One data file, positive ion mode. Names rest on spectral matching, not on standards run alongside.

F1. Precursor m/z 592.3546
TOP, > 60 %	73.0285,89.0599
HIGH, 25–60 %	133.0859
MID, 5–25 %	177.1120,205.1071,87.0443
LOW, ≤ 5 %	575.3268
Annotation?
Main product ions: 133.0859 C6H13O3+, 89.0599 C4H9O2+, 73.0285 C3H5O2+. Likely formula C25H50O14 ([M+NH4]+, ion C25H54NO14+). Likely class: Carboxylic acids and derivatives. It comes off at 235 s.
Candidates for C25H50O14 [M+NH4]+, with the chance of each: O=COCCOCCOCCOCCOCCOCCOCCOCCOCCOCCOCCOCCO (in silico), p=0.19 | COC(=O)COCCOCCOCCOCCOCCOCCOCCOCCOCCOCCOCCO, p=0.05 | O=C(O)CCOCCOCCOCCOCCOCCOCCOCCOCCOCCOCCOCCO, p=0.04 | not listed, p=0.72

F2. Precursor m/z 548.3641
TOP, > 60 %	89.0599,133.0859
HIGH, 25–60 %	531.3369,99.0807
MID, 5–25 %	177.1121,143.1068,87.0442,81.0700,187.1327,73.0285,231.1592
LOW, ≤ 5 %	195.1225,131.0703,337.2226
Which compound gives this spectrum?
Likely formula C24H50O12 ([M+NH4]+, ion C24H54NO12+). Likely class: Organooxygen compounds. It comes off at 241 s.

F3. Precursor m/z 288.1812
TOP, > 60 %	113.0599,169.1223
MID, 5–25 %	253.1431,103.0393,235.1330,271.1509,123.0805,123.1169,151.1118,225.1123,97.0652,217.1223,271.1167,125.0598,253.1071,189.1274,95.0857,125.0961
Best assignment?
Likely formula C14H22O5 ([M+NH4]+, ion C14H26NO5+). It comes off at 234 s.

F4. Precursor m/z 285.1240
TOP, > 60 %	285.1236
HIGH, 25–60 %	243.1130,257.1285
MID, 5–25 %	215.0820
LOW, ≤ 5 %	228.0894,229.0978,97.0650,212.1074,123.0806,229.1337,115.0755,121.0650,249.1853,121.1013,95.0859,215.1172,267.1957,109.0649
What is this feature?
Fragment formulas: 257.1285 C15H17N2O2+, 243.1130 C14H15N2O2+, 229.0978 C13H13N2O2+, 215.0820 C12H11N2O2+. The ion is C16H17N2O3+. It comes off at 237 s.

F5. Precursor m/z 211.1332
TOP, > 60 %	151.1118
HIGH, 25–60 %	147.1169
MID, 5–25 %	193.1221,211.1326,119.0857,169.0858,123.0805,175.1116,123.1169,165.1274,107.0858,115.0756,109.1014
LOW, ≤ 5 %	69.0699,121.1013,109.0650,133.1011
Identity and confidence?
The ion is C12H19O3+. It comes off at 241 s.

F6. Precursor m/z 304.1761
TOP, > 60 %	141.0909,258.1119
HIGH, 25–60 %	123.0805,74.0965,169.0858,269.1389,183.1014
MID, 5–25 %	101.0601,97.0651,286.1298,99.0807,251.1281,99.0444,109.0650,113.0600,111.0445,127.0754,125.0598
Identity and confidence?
Peaks explained: 169.0858 C9H13O3+, 141.0909 C8H13O2+, 123.0805 C8H11O+. The ion is C14H26NO6+. It comes off at 235 s.

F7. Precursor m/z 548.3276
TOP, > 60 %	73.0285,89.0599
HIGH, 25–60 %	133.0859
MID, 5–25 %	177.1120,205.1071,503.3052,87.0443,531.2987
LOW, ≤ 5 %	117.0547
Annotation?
Likely formula C23H46O13 ([M+NH4]+, ion C23H50NO13+). Likely class: Carboxylic acids and derivatives. It comes off at 231 s.
Candidates for C23H46O13 [M+NH4]+, with the chance of each: O=COCCOCCOCCOCCOCCOCCOCCOCCOCCOCCOCCO (in silico), p=0.20 | not listed, p=0.80

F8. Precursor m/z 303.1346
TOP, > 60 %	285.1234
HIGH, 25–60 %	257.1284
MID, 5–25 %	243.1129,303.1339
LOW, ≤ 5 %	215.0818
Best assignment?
Fragment formulas: 285.1234 C16H17N2O3+, 257.1284 C15H17N2O2+. Likely formula C16H18N2O4 ([M+H]+, ion C16H19N2O4+). It comes off at 237 s.
Candidates for C16H18N2O4 [M+H]+, with the chance of each: C=CC1=C(C)C(=CC2=C(C)C(CCC(=O)O)C(=O)N2)NC1=O, p=0.38 | C=CC1=C(C)C(=O)NC1=CC1=C(C)C(CCC(=O)O)C(=O)N1, p=0.35 | not listed, p=0.27

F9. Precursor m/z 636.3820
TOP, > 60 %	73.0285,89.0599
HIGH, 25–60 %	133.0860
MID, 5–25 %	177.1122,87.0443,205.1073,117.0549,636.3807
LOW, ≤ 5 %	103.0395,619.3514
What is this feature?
Main product ions: 205.1073 C9H17O5+, 177.1122 C8H17O4+, 133.0860 C6H13O3+, 89.0599 C4H9O2+, 87.0443 C4H7O2+, 73.0285 C3H5O2+. Likely formula C27H54O15 ([M+NH4]+, ion C27H58NO15+). Likely class: Carboxylic acids and derivatives. It comes off at 240 s.
Candidates for C27H54O15 [M+NH4]+, with the chance of each: O=C(O)CCOCCOCCOCCOCCOCCOCCOCCOCCOCCOCCOCCOCCO, p=0.16 | O=COCCOCCOCCOCCOCCOCCOCCOCCOCCOCCOCCOCCOCCO (in silico), p=0.11 | COC(=O)COCCOCCOCCOCCOCCOCCOCCOCCOCCOCCOCCOCCO, p=0.07 | not listed, p=0.66

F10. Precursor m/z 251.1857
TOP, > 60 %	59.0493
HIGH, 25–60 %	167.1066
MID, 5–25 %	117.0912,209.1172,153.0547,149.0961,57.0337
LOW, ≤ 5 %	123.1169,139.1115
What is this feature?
Fragment formulas: 167.1066 C10H15O2+, 149.0961 C10H13O+, 117.0912 C6H13O2+, 59.0493 C3H7O+. Likely formula C12H26O5 ([M+H]+, ion C12H27O5+). Likely class: Organooxygen compounds. It comes off at 229 s.
Candidates for C12H26O5 [M+H]+, with the chance of each: Tetrapropylene glycol, CC(O)COC(C)COC(C)COC(C)CO, p=0.48 | CC(O)COCC(C)OC(C)COCC(C)O, p=0.07 | 3-[3-[3-(3-hydroxypropoxy)propoxy]propoxy]propan-1-ol, OCCCOCCCOCCCOCCCO, p=0.07 | 1-[2-[2-(2-hydroxypropoxy)propoxy]propoxy]propan-2-ol, CC(O)COCC(C)OCC(C)OCC(C)O, p=0.03 | not listed, p=0.35

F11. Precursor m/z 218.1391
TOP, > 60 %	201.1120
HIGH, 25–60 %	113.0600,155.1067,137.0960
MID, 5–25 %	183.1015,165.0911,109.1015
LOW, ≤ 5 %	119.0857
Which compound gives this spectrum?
Main product ions: 201.1120 C10H17O4+, 183.1015 C10H15O3+, 165.0911 C10H13O2+, 155.1067 C9H15O2+, 137.0960 C9H13O+, 113.0600 C6H9O2+. The ion is C10H20NO4+. It comes off at 243 s.

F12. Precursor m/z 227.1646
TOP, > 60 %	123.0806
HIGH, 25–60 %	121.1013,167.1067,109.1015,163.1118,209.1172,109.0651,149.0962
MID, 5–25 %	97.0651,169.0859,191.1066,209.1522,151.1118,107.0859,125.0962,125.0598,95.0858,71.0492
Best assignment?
Likely formula C13H22O3 ([M+H]+, ion C13H23O3+). It comes off at 238 s.

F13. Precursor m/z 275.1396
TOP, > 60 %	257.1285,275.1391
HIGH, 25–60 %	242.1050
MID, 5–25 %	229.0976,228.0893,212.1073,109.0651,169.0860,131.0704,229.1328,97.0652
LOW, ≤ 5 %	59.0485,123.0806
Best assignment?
Fragments: 257.1285 C15H17N2O2+, 229.0976 C13H13N2O2+, 212.1073 C14H14NO+. Likely formula C15H18N2O3 ([M+H]+, ion C15H19N2O3+). It comes off at 228 s.

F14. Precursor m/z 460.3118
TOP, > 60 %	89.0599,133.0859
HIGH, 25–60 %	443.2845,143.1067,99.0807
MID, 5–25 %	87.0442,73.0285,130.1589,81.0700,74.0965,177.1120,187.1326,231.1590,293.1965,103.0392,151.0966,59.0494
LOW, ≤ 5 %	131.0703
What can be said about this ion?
Likely formula C20H42O10 ([M+NH4]+, ion C20H46NO10+). Likely class: Organooxygen compounds. It comes off at 233 s.

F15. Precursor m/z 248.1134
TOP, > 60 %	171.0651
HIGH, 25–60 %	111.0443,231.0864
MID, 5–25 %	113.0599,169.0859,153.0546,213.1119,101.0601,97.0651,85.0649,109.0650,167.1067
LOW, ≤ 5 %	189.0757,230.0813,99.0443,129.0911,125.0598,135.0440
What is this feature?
Fragment formulas: 231.0864 C10H15O6+, 171.0651 C8H11O4+, 111.0443 C6H7O2+. Likely formula C10H14O6 ([M+NH4]+, ion C10H18NO6+). It comes off at 228 s.

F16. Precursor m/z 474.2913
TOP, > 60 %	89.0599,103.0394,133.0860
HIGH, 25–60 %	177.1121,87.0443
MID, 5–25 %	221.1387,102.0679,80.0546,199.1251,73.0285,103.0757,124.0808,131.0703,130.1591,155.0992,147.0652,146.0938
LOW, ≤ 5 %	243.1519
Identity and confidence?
Likely formula C20H40O11 ([M+NH4]+, ion C20H44NO11+). It comes off at 243 s.
Candidates for C20H40O11 [M+NH4]+, with the chance of each: CCOC(=O)COCCOCCOCCOCCOCCOCCOCCOCCO (in silico), p=0.19 | not listed, p=0.81

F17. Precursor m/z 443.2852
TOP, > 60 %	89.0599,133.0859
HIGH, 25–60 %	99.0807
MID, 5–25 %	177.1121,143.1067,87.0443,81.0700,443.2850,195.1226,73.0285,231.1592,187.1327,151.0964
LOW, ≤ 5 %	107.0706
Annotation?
Likely formula C20H42O10 ([M+H]+, ion C20H43O10+). Likely class: Organooxygen compounds. It comes off at 231 s.
Candidates for C20H42O10 [M+H]+, with the chance of each: CCC(CO)(COCCOCCOCCO)COCCOCCOCCOCCO (in silico), p=0.08 | CCC(COCCOCCO)(COCCOCCO)COCCOCCOCCO, p=0.07 | CCC(O)COCCOCCOCCOCCOCCOCCOCCOCCO, p=0.04 | OCCOCCOCCOCCOCCCCC(O)COCCOCCOCCO (in silico), p=0.03 | not listed, p=0.78

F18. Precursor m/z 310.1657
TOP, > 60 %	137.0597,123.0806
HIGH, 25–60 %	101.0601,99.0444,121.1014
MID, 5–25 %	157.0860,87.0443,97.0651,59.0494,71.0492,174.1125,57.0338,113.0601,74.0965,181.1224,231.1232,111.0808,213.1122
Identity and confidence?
The ion is C16H24NO5+. Likely class: Phenols. It comes off at 244 s.

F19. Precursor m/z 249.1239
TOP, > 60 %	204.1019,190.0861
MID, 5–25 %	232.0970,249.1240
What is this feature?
Assigned ions: 204.1019 C12H14NO2+, 190.0861 C11H12NO2+. Likely formula C13H16N2O3 ([M+H]+, ion C13H17N2O3+). It comes off at 241 s.
Candidates for C13H16N2O3 [M+H]+, with the chance of each: 2-(5-methoxy-1,3-dimethyl-2-oxoindol-3-yl)acetamide, COc1ccc2c(c1)C(C)(CC(N)=O)C(=O)N2C, p=0.30 | not listed, p=0.70

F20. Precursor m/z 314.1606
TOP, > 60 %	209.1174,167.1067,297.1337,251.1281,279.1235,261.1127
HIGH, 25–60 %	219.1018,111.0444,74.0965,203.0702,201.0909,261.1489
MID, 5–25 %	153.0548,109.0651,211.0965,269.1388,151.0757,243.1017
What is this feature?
The ion is C15H24NO6+. It comes off at 239 s.

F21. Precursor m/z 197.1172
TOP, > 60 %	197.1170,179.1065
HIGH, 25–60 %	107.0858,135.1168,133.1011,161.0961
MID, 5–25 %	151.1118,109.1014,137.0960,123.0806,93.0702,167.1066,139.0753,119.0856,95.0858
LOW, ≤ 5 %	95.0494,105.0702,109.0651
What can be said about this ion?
C11H16O3, seen as [M+H]+. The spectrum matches Loliolide, CC1(C)CC(O)CC2(C)OC(=O)C=C12 (MSI level 2). Stereochemistry is not determined. Compound class: Benzofurans. It comes off at 234 s.

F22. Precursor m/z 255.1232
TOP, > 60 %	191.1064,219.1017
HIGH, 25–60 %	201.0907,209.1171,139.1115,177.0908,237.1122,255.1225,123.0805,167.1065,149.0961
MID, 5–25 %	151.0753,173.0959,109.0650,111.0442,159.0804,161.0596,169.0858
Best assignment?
Peaks explained: 219.1017 C13H15O3+, 209.1171 C12H17O3+, 201.0907 C13H13O2+, 191.1064 C12H15O2+, 177.0908 C11H13O2+, 139.1115 C9H15O+. The ion is C13H19O5+. It comes off at 231 s.

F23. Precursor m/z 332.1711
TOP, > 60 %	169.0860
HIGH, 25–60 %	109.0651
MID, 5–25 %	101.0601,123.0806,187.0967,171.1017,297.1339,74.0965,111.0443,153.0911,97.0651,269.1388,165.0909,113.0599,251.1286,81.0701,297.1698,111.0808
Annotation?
Main product ions: 169.0860 C9H13O3+, 109.0651 C7H9O+. Likely formula C15H22O7 ([M+NH4]+, ion C15H26NO7+). It comes off at 242 s.

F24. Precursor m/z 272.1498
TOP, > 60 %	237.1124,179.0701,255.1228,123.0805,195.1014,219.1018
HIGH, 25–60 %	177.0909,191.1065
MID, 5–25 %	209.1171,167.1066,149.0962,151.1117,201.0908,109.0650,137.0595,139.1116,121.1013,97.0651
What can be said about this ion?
Assigned ions: 255.1228 C13H19O5+, 237.1124 C13H17O4+, 179.0701 C10H11O3+, 123.0805 C8H11O+. The ion is C13H22NO5+. It comes off at 232 s.

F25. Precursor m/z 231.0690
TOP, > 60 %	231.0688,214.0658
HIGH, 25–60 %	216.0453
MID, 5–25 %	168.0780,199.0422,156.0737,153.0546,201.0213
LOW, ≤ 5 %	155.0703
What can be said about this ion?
Fragments: 201.0213 C8H9O4S+, 199.0422 C9H11O3S+, 155.0703 C8H11O3+, 153.0546 C8H9O3+. Likely formula C10H14O4S ([M+H]+, ion C10H15O4S+). Likely class: Benzene and substituted derivatives. It comes off at 235 s.
Candidates for C10H14O4S [M+H]+, with the chance of each: 1,2,3-trimethoxy-5-methylsulfinylbenzene, COc1cc(S(C)=O)cc(OC)c1OC, p=0.14 | COc1cc(OC)c([S+](C)[O-])cc1OC (in silico), p=0.09 | COc1cc([S+](C)[O-])c(C)c(O)c1OC (in silico), p=0.03 | not listed, p=0.74

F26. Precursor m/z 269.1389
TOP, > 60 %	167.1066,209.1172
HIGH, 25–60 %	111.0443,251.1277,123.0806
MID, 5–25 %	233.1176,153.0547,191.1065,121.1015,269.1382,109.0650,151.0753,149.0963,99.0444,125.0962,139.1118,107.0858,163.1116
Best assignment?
The ion is C14H21O5+. Another ion of the same compound would help confirm this. It comes off at 230 s.

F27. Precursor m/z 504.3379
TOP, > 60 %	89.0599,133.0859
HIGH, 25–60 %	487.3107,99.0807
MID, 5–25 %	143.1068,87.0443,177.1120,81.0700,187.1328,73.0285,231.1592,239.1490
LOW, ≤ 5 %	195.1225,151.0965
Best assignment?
Likely formula C22H46O11 ([M+NH4]+, ion C22H50NO11+). Likely class: Organooxygen compounds. It comes off at 236 s.

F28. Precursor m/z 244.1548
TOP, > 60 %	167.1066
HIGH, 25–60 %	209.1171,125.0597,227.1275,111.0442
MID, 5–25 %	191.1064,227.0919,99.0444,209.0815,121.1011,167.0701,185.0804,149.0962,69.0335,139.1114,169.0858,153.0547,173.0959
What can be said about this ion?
The ion is C12H22NO4+. It comes off at 233 s.

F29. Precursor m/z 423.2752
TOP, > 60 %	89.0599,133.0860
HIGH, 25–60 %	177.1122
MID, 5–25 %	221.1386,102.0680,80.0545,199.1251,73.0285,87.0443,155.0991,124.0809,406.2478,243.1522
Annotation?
No annotation. It comes off at 236 s.

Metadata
Source given for the study: Cyanobacteria
Mass spectrometer: Q Exactive
Preparation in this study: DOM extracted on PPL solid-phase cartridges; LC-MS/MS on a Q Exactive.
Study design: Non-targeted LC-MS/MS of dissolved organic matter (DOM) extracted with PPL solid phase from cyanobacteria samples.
Material: dissolved organic matter PPL extract
Extract: PPL solid phase extraction
Dataset: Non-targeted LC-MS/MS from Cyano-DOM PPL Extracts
